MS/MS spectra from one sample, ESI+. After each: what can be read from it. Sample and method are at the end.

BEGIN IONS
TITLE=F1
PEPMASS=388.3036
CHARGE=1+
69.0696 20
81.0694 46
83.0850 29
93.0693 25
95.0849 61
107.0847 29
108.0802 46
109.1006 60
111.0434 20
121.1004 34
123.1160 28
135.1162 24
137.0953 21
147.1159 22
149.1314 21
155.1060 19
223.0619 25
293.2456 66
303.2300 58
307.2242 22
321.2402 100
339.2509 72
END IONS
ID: Composition C21H42NO5+; not identified further. (p = 0.97). Retention 615 s.
Peak formulas, by exact mass: 69.0696: C5H9+ | 81.0694: C6H9+ | 83.0850: C6H11+ | 93.0693: C7H9+ | 95.0849: C7H11+ | 107.0847: C8H11+ | 109.1006: C8H13+ | 111.0434: C6H7O2+ | 121.1004: C9H13+ | 123.1160: C9H15+ | 135.1162: C10H15+ | 137.0953: C9H13O+ | 147.1159: C11H15+ | 149.1314: C11H17+ | 155.1060: C9H15O2+ | 293.2456: C19H33O2+ | 303.2300: C20H31O2+ | 307.2242: C19H31O3+ | 321.2402: C20H33O3+ | 339.2509: C20H35O4+

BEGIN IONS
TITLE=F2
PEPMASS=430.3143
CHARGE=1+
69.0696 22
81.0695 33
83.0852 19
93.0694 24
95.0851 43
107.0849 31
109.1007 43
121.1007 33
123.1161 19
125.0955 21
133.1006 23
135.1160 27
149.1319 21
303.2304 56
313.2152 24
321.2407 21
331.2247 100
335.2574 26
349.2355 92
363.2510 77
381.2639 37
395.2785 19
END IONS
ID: C23H44NO6+; most likely C23H40O6 as [M+NH4]+. No structure assigned. (p = 0.99). Retention 613 s.
Peak formulas, by exact mass: 69.0696: C5H9+ | 81.0695: C6H9+ | 83.0852: C6H11+ | 93.0694: C7H9+ | 95.0851: C7H11+ | 107.0849: C8H11+ | 109.1007: C8H13+ | 121.1007: C9H13+ | 123.1161: C9H15+ | 125.0955: C8H13O+ | 133.1006: C10H13+ | 135.1160: C10H15+ | 149.1319: C11H17+ | 303.2304: C20H31O2+ | 313.2152: C21H29O2+ | 321.2407: C20H33O3+ | 331.2247: C21H31O3+ | 349.2355: C21H33O4+ | 363.2510: C22H35O4+

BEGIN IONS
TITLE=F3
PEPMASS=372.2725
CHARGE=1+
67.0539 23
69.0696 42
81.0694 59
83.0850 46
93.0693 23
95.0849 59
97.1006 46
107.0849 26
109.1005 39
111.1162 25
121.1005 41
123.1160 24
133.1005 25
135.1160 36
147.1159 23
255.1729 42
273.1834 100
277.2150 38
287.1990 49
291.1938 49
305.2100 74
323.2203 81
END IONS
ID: Composition C20H38NO5+; not identified further. (p = 1.00). Retention 612 s.
Peak formulas, by exact mass: 67.0539: C5H7+ | 69.0696: C5H9+ | 81.0694: C6H9+ | 83.0850: C6H11+ | 93.0693: C7H9+ | 95.0849: C7H11+ | 97.1006: C7H13+ | 107.0849: C8H11+ | 109.1005: C8H13+ | 111.1162: C8H15+ | 121.1005: C9H13+ | 123.1160: C9H15+ | 133.1005: C10H13+ | 135.1160: C10H15+ | 147.1159: C11H15+ | 255.1729: C18H23O+ | 273.1834: C18H25O2+ | 277.2150: C18H29O2+ | 287.1990: C19H27O2+ | 291.1938: C18H27O3+ | 305.2100: C19H29O3+ | 323.2203: C19H31O4+

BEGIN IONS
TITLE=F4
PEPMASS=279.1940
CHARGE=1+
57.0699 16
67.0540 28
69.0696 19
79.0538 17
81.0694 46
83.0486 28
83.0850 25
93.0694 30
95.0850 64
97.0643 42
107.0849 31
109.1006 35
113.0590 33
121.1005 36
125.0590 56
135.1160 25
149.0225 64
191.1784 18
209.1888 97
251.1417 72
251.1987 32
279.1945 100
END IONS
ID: Composition C17H27O3+; not identified further. (p = 1.00). Retention 614 s.
Peak formulas, by exact mass: 57.0699: C4H9+ | 67.0540: C5H7+ | 69.0696: C5H9+ | 79.0538: C6H7+ | 81.0694: C6H9+ | 83.0486: C5H7O+ | 83.0850: C6H11+ | 93.0694: C7H9+ | 95.0850: C7H11+ | 97.0643: C6H9O+ | 107.0849: C8H11+ | 109.1006: C8H13+ | 113.0590: C6H9O2+ | 121.1005: C9H13+ | 125.0590: C7H9O2+ | 135.1160: C10H15+ | 191.1784: C14H23+ | 209.1888: C14H25O+ | 251.1987: C16H27O2+ | 279.1945: precursor

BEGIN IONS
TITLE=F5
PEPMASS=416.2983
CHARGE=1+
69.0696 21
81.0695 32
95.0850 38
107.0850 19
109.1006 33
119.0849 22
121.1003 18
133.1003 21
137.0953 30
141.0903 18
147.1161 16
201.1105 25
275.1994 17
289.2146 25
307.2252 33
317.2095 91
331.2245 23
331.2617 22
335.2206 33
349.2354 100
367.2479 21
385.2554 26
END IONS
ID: C22H42NO6+; most likely C22H38O6 as [M+NH4]+. No structure assigned. (p = 0.95). Retention 614 s.
Peak formulas, by exact mass: 69.0696: C5H9+ | 81.0695: C6H9+ | 95.0850: C7H11+ | 107.0850: C8H11+ | 109.1006: C8H13+ | 119.0849: C9H11+ | 121.1003: C9H13+ | 133.1003: C10H13+ | 137.0953: C9H13O+ | 141.0903: C8H13O2+ | 147.1161: C11H15+ | 201.1105: C10H17O4+ | 289.2146: C19H29O2+ | 307.2252: C19H31O3+ | 317.2095: C20H29O3+ | 331.2245: C21H31O3+ | 335.2206: C20H31O4+ | 349.2354: C21H33O4+ | 385.2554: C21H37O6+

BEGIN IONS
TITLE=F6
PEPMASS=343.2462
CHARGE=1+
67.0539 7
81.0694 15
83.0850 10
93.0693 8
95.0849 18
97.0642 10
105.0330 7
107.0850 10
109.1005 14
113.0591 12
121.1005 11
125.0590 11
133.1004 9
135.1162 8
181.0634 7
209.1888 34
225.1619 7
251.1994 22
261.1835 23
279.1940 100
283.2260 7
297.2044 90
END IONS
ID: C19H35O5+; most likely C19H34O5 as [M+H]+. No structure assigned. (p = 0.93). Retention 615 s.
Peak formulas, by exact mass: 67.0539: C5H7+ | 81.0694: C6H9+ | 83.0850: C6H11+ | 93.0693: C7H9+ | 95.0849: C7H11+ | 97.0642: C6H9O+ | 105.0330: C7H5O+ | 107.0850: C8H11+ | 109.1005: C8H13+ | 113.0591: C6H9O2+ | 121.1005: C9H13+ | 125.0590: C7H9O2+ | 133.1004: C10H13+ | 135.1162: C10H15+ | 209.1888: C14H25O+ | 225.1619: C17H21+ | 251.1994: C16H27O2+ | 261.1835: C17H25O2+ | 279.1940: C17H27O3+ | 283.2260: C17H31O3+ | 297.2044: C17H29O4+

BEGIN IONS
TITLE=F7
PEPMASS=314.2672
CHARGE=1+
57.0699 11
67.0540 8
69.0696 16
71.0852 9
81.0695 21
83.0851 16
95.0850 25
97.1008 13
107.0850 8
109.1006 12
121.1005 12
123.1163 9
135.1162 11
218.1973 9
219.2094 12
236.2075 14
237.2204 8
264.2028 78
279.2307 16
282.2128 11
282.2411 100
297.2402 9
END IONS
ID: Composition C18H36NO3+; not identified further. (p = 0.99). Retention 612 s.
Peak formulas, by exact mass: 57.0699: C4H9+ | 67.0540: C5H7+ | 69.0696: C5H9+ | 71.0852: C5H11+ | 81.0695: C6H9+ | 83.0851: C6H11+ | 95.0850: C7H11+ | 97.1008: C7H13+ | 107.0850: C8H11+ | 109.1006: C8H13+ | 121.1005: C9H13+ | 123.1163: C9H15+ | 135.1162: C10H15+ | 219.2094: C16H27+ | 237.2204: C16H29O+ | 279.2307: C18H31O2+ | 282.2411: C17H32NO2+ | 297.2402: C18H33O3+

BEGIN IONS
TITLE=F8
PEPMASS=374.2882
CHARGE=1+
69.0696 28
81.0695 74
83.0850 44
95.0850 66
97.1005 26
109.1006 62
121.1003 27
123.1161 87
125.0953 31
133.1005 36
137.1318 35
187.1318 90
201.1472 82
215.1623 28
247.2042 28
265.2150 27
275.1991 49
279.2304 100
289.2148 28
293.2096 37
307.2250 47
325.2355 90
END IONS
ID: C20H40NO5+; most likely C20H36O5 as [M+NH4]+. No structure assigned. (p = 0.98). Retention 612 s.
Peak formulas, by exact mass: 69.0696: C5H9+ | 81.0695: C6H9+ | 83.0850: C6H11+ | 95.0850: C7H11+ | 97.1005: C7H13+ | 109.1006: C8H13+ | 121.1003: C9H13+ | 123.1161: C9H15+ | 125.0953: C8H13O+ | 133.1005: C10H13+ | 137.1318: C10H17+ | 187.1318: C10H19O3+ | 201.1472: C11H21O3+ | 215.1623: C12H23O3+ | 247.2042: C17H27O+ | 265.2150: C17H29O2+ | 275.1991: C18H27O2+ | 279.2304: C18H31O2+ | 289.2148: C19H29O2+ | 293.2096: C18H29O3+ | 307.2250: C19H31O3+ | 325.2355: C19H33O4+

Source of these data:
Source given for the study: environmental samples
Material: algae extract 5% in marine DOM
Method: laboratory 30
Extract: PPL solid-phase extraction
Dataset: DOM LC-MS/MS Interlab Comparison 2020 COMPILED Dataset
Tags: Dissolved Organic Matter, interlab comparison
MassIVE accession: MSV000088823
